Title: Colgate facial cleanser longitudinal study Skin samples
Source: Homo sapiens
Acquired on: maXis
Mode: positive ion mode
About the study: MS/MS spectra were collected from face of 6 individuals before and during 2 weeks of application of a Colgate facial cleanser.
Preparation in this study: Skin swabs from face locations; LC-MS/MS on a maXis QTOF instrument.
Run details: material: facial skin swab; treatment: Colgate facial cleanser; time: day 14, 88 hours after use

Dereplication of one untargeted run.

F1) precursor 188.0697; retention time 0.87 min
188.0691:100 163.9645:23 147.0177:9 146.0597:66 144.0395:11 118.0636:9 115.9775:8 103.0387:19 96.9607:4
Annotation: The ion is C11H10NO2+. Confidence 0.97.
Assigned peaks: 118.0636: C8H8N+ (loss of C3H2O2) | 146.0597: C9H8NO+ (loss of C2H2O) | 188.0691: C11H10NO2+ precursor

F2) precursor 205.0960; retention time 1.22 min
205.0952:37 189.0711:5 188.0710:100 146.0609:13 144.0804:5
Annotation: Neutral formula C11H12N2O2 ([M+H]+); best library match Tryptophan, SMILES NC(Cc1c[nH]c2ccccc12)C(=O)O. Could also be O=C(O)CNCc1c[nH]c2ccccc12.
Assigned peaks: 144.0804: C10H10N+ (loss of CH3NO2) | 188.0710: C11H10NO2+ (loss of NH3) | 205.0952: C11H13N2O2+ precursor

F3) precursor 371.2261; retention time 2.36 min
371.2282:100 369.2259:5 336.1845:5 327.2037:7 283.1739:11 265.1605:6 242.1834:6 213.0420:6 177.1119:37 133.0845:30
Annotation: The ion is C16H35O9+. Confidence 0.95.
Assigned peaks: 133.0845: C6H13O3+ | 177.1119: C8H17O4+ | 283.1739: C12H27O7+ (loss of C4H8O2) | 371.2282: C16H35O9+ precursor

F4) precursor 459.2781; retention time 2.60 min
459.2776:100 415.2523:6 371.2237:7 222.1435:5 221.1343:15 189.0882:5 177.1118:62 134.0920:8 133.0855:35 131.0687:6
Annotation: Formula C20H42O11, ion [M+H]+. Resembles decaethylene glycol (OCCOCCOCCOCCOCCOCCOCCOCCOCCOCCO) but not peak for peak; possibly an isomer.
Assigned peaks: 131.0687: C6H11O3+ | 133.0855: C6H13O3+ | 177.1118: C8H17O4+ | 371.2237: C16H35O9+ (loss of C4H8O2) | 415.2523: C18H39O10+ (loss of C2H4O)

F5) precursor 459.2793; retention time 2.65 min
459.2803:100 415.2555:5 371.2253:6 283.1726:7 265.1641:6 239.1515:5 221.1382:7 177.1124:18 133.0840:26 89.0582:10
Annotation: Level 3: C20H42O11 | [M+H]+ | decaethylene glycol or isomer | C(COCCOCCOCCOCCOCCOCCO)OCCOCCOCCO.
Assigned peaks: 89.0582: C4H9O2+ | 133.0840: C6H13O3+ | 177.1124: C8H17O4+ | 221.1382: C10H21O5+ | 265.1641: C12H25O6+ | 283.1726: C12H27O7+ | 371.2253: C16H35O9+ (loss of C4H8O2) | 459.2803: C20H43O11+ precursor

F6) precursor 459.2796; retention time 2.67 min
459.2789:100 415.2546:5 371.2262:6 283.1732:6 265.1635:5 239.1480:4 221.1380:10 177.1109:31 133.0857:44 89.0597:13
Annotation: C20H42O11, seen as [M+H]+. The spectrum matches decaethylene glycol, OCCOCCOCCOCCOCCOCCOCCOCCOCCOCCO (MSI level 2).
Assigned peaks: 89.0597: C4H9O2+ (*CCOCCO) | 133.0857: C6H13O3+ (*CCOCCOCCO) | 177.1109: C8H17O4+ (*CCOCCOCCOCCO) | 221.1380: C10H21O5+ (*CCOCCOCCOCCOCCO) | 239.1480: C10H23O6+ (*OCCOCCOCCOCCOCCO) | 265.1635: C12H25O6+ (*CCOCCOCCOCCOCCOCCO) | 283.1732: C12H27O7+ (*OCCOCCOCCOCCOCCOCCO) | 371.2262: C16H35O9+ (*OCCOCCOCCOCCOCCOCCOCCOCCO) | 415.2546: C18H39O10+ (loss of C2H4O) | 459.2789: C20H43O11+ precursor

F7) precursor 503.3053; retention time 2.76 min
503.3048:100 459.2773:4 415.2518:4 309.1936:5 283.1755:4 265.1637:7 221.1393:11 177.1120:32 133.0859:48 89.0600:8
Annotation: [M+H]+ of C22H46O12. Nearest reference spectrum undecaethylene glycol, OCCOCCOCCOCCOCCOCCOCCOCCOCCOCCOCCO; the fit is partial, so an isomer is as likely.
Assigned peaks: 89.0600: C4H9O2+ | 133.0859: C6H13O3+ | 177.1120: C8H17O4+ | 265.1637: C12H25O6+ | 283.1755: C12H27O7+ | 503.3048: C22H47O12+ precursor

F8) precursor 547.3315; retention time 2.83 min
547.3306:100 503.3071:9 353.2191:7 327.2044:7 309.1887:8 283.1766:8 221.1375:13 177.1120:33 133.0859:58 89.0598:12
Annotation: The ion is C24H51O13+. Confidence 0.99.
Assigned peaks: 89.0598: C4H9O2+ | 133.0859: C6H13O3+ | 177.1120: C8H17O4+ | 221.1375: C10H21O5+ | 309.1887: C14H29O7+ | 503.3071: C22H47O12+ (loss of C2H4O) | 547.3306: C24H51O13+ precursor

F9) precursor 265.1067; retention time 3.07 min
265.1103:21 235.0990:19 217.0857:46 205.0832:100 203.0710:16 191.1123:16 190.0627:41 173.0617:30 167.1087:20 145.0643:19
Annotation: The ion is C14H17O5+. Confidence 0.99.
Assigned peaks: 145.0643: C10H9O+ | 203.0710: C12H11O3+ (loss of C2H6O2) | 205.0832: C12H13O3+ (loss of C2H4O2) | 217.0857: C13H13O3+ (loss of CH4O2)

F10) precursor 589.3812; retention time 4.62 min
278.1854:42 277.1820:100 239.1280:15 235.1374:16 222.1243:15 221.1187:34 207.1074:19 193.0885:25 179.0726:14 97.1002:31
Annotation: The ion is C28H61O8S2+. Confidence 0.96.
Assigned peaks: 97.1002: C7H13+ | 179.0726: C7H15O3S+ | 193.0885: C8H17O3S+ | 221.1187: C10H21O3S+ | 277.1820: C14H29O3S+

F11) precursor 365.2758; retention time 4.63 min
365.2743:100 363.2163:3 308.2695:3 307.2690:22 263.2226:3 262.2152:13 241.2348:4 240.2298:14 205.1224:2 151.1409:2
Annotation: [M+Na]+ of C19H38N2O3: Lauramidopropyl betaine, CCCCCCCCCCCC(=O)NCCC[N+](C)(C)CC(=O)[O-], or an isomer much like it. Confidence 0.91.
Assigned peaks: 240.2298: C15H30NO+ | 262.2152: C17H28NO+ | 307.2690: C17H36N2NaO+ (loss of C2H2O2) | 365.2743: C19H38N2NaO3+ precursor
Chance of each structure for C19H38N2O3 [M+Na]+: Lauramidopropyl betaine, CCCCCCCCCCCC(=O)NCCC[N+](C)(C)CC(=O)[O-] (91%) | none of these (9%)

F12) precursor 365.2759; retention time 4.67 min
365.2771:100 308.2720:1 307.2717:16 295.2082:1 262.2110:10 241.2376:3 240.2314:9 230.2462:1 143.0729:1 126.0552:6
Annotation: [M+Na]+ of C19H38N2O3: Lauramidopropyl betaine, CCCCCCCCCCCC(=O)NCCC[N+](C)(C)CC(=O)[O-], or an isomer much like it. Confidence 0.91.
Assigned peaks: 126.0552: C6H8NO2+ | 230.2462: C14H32NO+ | 240.2314: C15H30NO+ | 262.2110: C15H29NNaO+ | 365.2771: C19H38N2NaO3+ precursor
Chance of each structure for C19H38N2O3 [M+Na]+: Lauramidopropyl betaine, CCCCCCCCCCCC(=O)NCCC[N+](C)(C)CC(=O)[O-] (91%) | none of these (9%)

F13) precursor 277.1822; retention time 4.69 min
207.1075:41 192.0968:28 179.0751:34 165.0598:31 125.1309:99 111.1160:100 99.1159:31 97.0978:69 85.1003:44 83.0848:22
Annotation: The ion is C14H29O3S+. Confidence 0.97.
Assigned peaks: 83.0848: C6H11+ | 85.1003: C6H13+ | 99.1159: C7H15+ | 111.1160: C8H15+ | 125.1309: C9H17+

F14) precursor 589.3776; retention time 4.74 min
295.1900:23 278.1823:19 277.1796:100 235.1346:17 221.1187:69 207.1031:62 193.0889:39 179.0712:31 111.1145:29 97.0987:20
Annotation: The ion is C28H61O8S2+. Confidence 0.96.
Assigned peaks: 193.0889: C8H17O3S+ | 207.1031: C9H19O3S+ | 221.1187: C10H21O3S+ | 235.1346: C11H23O3S+

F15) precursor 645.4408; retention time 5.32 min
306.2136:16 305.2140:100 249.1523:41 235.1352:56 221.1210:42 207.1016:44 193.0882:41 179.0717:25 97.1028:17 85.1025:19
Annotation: The ion is C32H69O8S2+. Confidence 0.95.
Assigned peaks: 179.0717: C7H15O3S+ | 193.0882: C8H17O3S+ | 207.1016: C12H15O3+ | 221.1210: C10H21O3S+ | 235.1352: C11H23O3S+ | 249.1523: C12H25O3S+ | 305.2140: C16H33O3S+

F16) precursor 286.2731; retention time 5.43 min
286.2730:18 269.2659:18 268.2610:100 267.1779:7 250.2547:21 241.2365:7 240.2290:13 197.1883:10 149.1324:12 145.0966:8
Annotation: Ion C17H36NO2+, likely [M+H]+ of C17H35NO2; structure open. Confidence 0.94.
Assigned peaks: 149.1324: C11H17+ | 197.1883: C13H25O+ (loss of C4H11NO) | 240.2290: C15H30NO+ (loss of C2H6O) | 268.2610: C17H34NO+ (loss of H2O) | 286.2730: C17H36NO2+ precursor

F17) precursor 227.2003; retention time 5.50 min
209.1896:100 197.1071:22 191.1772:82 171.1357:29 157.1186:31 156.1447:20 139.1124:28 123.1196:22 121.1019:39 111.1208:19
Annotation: Ion C14H27O2+, likely [M+H]+ of C14H26O2; structure open. Confidence 0.95.
Assigned peaks: 121.1019: C9H13+ | 139.1124: C9H15O+ (loss of C5H12O) | 171.1357: C10H19O2+ (loss of C4H8) | 191.1772: C14H23+ (loss of 2 H2O) | 209.1896: C14H25O+ (loss of H2O)
Chance of each structure for C14H26O2 [M+H]+: delta-Tetradecalactone, CCCCCCCCCC1CCCC(=O)O1 (24%) | none of these (76%)

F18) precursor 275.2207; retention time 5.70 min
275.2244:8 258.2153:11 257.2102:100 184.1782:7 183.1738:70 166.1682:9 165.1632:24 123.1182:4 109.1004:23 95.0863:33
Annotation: [M+H]+ of MG 12:0, C15H30O4. Confidence 0.91.
Assigned peaks: 95.0863: C7H11+ | 109.1004: C8H13+ | 165.1632: C12H21+ | 183.1738: C12H23O+ (loss of C3H8O3) | 257.2102: C15H29O3+ (loss of H2O)

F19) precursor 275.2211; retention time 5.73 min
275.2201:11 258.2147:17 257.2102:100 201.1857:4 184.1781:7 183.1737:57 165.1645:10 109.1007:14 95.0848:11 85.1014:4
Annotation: [M+H]+ of MG 12:0, C15H30O4. Confidence 0.92.
Assigned peaks: 85.1014: C6H13+ | 95.0848: C7H11+ | 109.1007: C8H13+ | 183.1737: C12H23O+ (loss of C3H8O3) | 257.2102: C15H29O3+ (loss of H2O) | 275.2201: C15H31O4+ precursor

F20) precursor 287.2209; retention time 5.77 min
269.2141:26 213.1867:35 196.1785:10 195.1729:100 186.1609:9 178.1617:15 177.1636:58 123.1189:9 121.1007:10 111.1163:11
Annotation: Ion C16H31O4+, likely [M+H]+ of C16H30O4; structure open. Confidence 0.91.
Assigned peaks: 111.1163: C8H15+ | 121.1007: C9H13+ | 177.1636: C13H21+ | 195.1729: C13H23O+ (loss of C3H8O3)

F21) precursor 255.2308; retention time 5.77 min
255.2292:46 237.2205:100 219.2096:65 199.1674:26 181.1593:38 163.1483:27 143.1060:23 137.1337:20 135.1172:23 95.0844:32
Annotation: The ion is C16H31O2+. Confidence 1.00.
Assigned peaks: 95.0844: C7H11+ | 135.1172: C10H15+ | 143.1060: C8H15O2+ | 181.1593: C12H21O+ (loss of C4H10O) | 199.1674: C12H23O2+ (loss of C4H8) | 219.2096: C16H27+ (loss of 2 H2O) | 237.2205: C16H29O+ (loss of H2O) | 255.2292: C16H31O2+ precursor

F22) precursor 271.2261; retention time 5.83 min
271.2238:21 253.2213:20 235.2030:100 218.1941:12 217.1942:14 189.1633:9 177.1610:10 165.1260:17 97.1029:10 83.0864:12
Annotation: The ion is C16H31O3+. Confidence 0.92.
Assigned peaks: 83.0864: C6H11+ | 189.1633: C14H21+ (loss of C2H10O3) | 217.1942: C16H25+ (loss of 3 H2O) | 235.2030: C16H27O+ (loss of 2 H2O) | 271.2238: C16H31O3+ precursor
Chance of each structure for C16H30O3 [M+H]+: 3-hydroxy-6-undecyloxan-2-one, CCCCCCCCCCCC1CCC(O)C(=O)O1 (18%) | none of these (82%)

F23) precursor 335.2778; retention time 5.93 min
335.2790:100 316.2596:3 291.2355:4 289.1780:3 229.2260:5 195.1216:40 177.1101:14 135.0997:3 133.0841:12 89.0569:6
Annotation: Ion C18H39O5+, likely [M+H]+ of C18H38O5; structure open. Confidence 0.92.
Assigned peaks: 135.0997: C6H15O3+ | 195.1216: C8H19O5+
Chance of each structure for C18H38O5 [M+H]+: 2-[2-[2-(2-decoxyethoxy)ethoxy]ethoxy]ethanol, CCCCCCCCCCOCCOCCOCCOCCO (46%) | 2-[2-[2-[2-(3-methylnonoxy)ethoxy]ethoxy]ethoxy]ethanol, CCCCCCC(C)CCOCCOCCOCCOCCO (5%) | 2-[2-[2-[2-(2-methylnonoxy)ethoxy]ethoxy]ethoxy]ethanol, CCCCCCCC(C)COCCOCCOCCOCCO (4%) | 2-[2-[2-[2-(4-methylnonoxy)ethoxy]ethoxy]ethoxy]ethanol, CCCCCC(C)CCCOCCOCCOCCOCCO (3%) | none of these (42%)

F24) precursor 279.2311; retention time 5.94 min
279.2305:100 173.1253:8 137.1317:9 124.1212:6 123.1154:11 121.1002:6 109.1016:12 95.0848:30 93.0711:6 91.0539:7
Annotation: The ion is C18H31O2+. Confidence 1.00.
Assigned peaks: 91.0539: C7H7+ | 95.0848: C7H11+ | 109.1016: C8H13+ | 121.1002: C9H13+ | 123.1154: C9H15+ | 137.1317: C10H17+ | 279.2305: C18H31O2+ precursor

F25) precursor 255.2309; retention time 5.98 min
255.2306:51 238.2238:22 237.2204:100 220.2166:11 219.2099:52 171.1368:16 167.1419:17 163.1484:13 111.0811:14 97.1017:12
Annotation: The ion is C16H31O2+. Confidence 1.00.
Assigned peaks: 97.1017: C7H13+ | 111.0811: C7H11O+ | 167.1419: C11H19O+ (loss of C5H12O) | 171.1368: C10H19O2+ (loss of C6H12) | 219.2099: C16H27+ (loss of 2 H2O) | 237.2204: C16H29O+ (loss of H2O) | 255.2306: C16H31O2+ precursor

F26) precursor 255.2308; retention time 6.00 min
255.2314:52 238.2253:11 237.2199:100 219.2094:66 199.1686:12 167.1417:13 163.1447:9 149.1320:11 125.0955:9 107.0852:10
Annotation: The ion is C16H31O2+. Confidence 1.00.
Assigned peaks: 107.0852: C8H11+ | 125.0955: C8H13O+ | 167.1417: C11H19O+ (loss of C5H12O) | 199.1686: C12H23O2+ (loss of C4H8) | 219.2094: C16H27+ (loss of 2 H2O) | 237.2199: C16H29O+ (loss of H2O) | 255.2314: C16H31O2+ precursor

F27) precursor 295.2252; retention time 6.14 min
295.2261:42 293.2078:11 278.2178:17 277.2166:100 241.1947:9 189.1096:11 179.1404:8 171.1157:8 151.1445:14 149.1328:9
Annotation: The ion is C18H31O3+. Confidence 0.99.
Assigned peaks: 149.1328: C11H17+ | 241.1947: C18H25+ (loss of 3 H2O) | 277.2166: C18H29O2+ (loss of H2O) | 295.2261: C18H31O3+ precursor

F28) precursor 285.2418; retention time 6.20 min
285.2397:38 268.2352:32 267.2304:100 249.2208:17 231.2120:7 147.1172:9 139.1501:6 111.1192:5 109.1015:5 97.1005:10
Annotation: The ion is C17H33O3+. Confidence 0.99.
Assigned peaks: 97.1005: C7H13+ | 109.1015: C8H13+ | 147.1172: C11H15+ | 249.2208: C17H29O+ (loss of 2 H2O) | 267.2304: C17H31O2+ (loss of H2O) | 285.2397: C17H33O3+ precursor

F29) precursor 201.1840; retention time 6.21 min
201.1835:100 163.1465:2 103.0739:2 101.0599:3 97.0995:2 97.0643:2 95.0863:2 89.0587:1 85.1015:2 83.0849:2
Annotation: The ion is C12H25O2+. Confidence 1.00.
Assigned peaks: 83.0849: C6H11+ | 85.1015: C6H13+ | 95.0863: C7H11+ | 97.0643: C6H9O+ | 97.0995: C7H13+ | 101.0599: C5H9O2+ | 103.0739: C5H11O2+ (loss of C7H14) | 201.1835: C12H25O2+ precursor

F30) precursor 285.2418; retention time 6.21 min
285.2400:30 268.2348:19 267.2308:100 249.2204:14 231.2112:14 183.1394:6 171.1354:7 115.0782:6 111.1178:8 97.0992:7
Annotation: The ion is C17H33O3+. Confidence 0.99.
Assigned peaks: 231.2112: C17H27+ (loss of 3 H2O) | 249.2204: C17H29O+ (loss of 2 H2O) | 267.2308: C17H31O2+ (loss of H2O) | 285.2400: C17H33O3+ precursor

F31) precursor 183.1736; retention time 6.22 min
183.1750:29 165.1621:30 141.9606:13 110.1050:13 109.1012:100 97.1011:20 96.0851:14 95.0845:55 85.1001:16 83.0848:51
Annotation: The ion is C12H23O+. Confidence 1.00.
Assigned peaks: 83.0848: C6H11+ | 85.1001: C6H13+ (loss of C6H10O) | 95.0845: C7H11+ (loss of C5H12O) | 97.1011: C7H13+ (loss of C5H10O) | 109.1012: C8H13+ (loss of C4H10O) | 165.1621: C12H21+ (loss of H2O) | 183.1750: C12H23O+ precursor

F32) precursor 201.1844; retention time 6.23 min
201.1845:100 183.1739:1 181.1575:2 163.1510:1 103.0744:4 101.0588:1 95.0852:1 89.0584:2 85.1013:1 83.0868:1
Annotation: The ion is C12H25O2+. Likely class: Fatty Acyls. Confidence 1.00.
Assigned peaks: 85.1013: C6H13+ | 95.0852: C7H11+ | 101.0588: C5H9O2+ | 103.0744: C5H11O2+ (loss of C7H14) | 183.1739: C12H23O+ (loss of H2O) | 201.1845: C12H25O2+ precursor

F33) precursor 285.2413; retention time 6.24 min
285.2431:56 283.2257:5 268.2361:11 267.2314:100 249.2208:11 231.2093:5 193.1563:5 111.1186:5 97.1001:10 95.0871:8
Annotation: The ion is C17H33O3+. Confidence 0.99.
Assigned peaks: 97.1001: C7H13+ | 231.2093: C17H27+ (loss of 3 H2O) | 249.2208: C17H29O+ (loss of 2 H2O) | 267.2314: C17H31O2+ (loss of H2O) | 285.2431: C17H33O3+ precursor

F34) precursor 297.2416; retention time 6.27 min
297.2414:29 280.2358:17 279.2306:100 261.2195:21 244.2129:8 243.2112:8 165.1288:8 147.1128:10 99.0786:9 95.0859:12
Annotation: Ion C18H33O3+, likely [M+H]+ of C18H32O3; structure open. Confidence 0.85.
Assigned peaks: 95.0859: C7H11+ | 99.0786: C6H11O+ | 243.2112: C18H27+ (loss of 3 H2O) | 261.2195: C18H29O+ (loss of 2 H2O) | 279.2306: C18H31O2+ (loss of H2O) | 297.2414: C18H33O3+ precursor

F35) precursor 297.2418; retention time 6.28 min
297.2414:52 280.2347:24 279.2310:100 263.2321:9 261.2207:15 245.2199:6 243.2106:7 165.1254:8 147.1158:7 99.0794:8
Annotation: Ion C18H33O3+, likely [M+H]+ of C18H32O3; structure open. Confidence 0.92.
Assigned peaks: 99.0794: C6H11O+ | 147.1158: C11H15+ | 165.1254: C11H17O+ | 243.2106: C18H27+ (loss of 3 H2O) | 261.2207: C18H29O+ (loss of 2 H2O) | 279.2310: C18H31O2+ (loss of H2O) | 297.2414: C18H33O3+ precursor

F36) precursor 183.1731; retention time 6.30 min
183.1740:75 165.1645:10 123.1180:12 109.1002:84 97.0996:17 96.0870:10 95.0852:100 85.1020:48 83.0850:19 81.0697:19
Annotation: The ion is C12H23O+. Confidence 1.00.
Assigned peaks: 81.0697: C6H9+ | 83.0850: C6H11+ | 85.1020: C6H13+ (loss of C6H10O) | 95.0852: C7H11+ (loss of C5H12O) | 97.0996: C7H13+ (loss of C5H10O) | 109.1002: C8H13+ (loss of C4H10O) | 183.1740: C12H23O+ precursor

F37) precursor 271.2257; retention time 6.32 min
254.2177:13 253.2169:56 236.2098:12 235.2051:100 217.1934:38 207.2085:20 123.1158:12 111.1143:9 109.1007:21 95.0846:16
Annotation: The ion is C16H31O3+. Confidence 1.00.
Assigned peaks: 95.0846: C7H11+ | 109.1007: C8H13+ | 123.1158: C9H15+ | 207.2085: C15H27+ (loss of CH2O2 + H2O) | 217.1934: C16H25+ (loss of 3 H2O) | 235.2051: C16H27O+ (loss of 2 H2O) | 253.2169: C16H29O2+ (loss of H2O)

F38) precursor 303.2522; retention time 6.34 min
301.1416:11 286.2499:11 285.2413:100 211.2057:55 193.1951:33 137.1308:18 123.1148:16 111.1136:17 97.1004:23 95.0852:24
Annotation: C17H34O4, [M+H]+: MG 14:0 or an isomer (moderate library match). Branching and the place of the chain on the backbone are not determined.
Assigned peaks: 95.0852: C7H11+ | 97.1004: C7H13+ | 137.1308: C10H17+ | 193.1951: C14H25+ | 211.2057: C14H27O+ (loss of C3H8O3) | 285.2413: C17H33O3+ (loss of H2O)
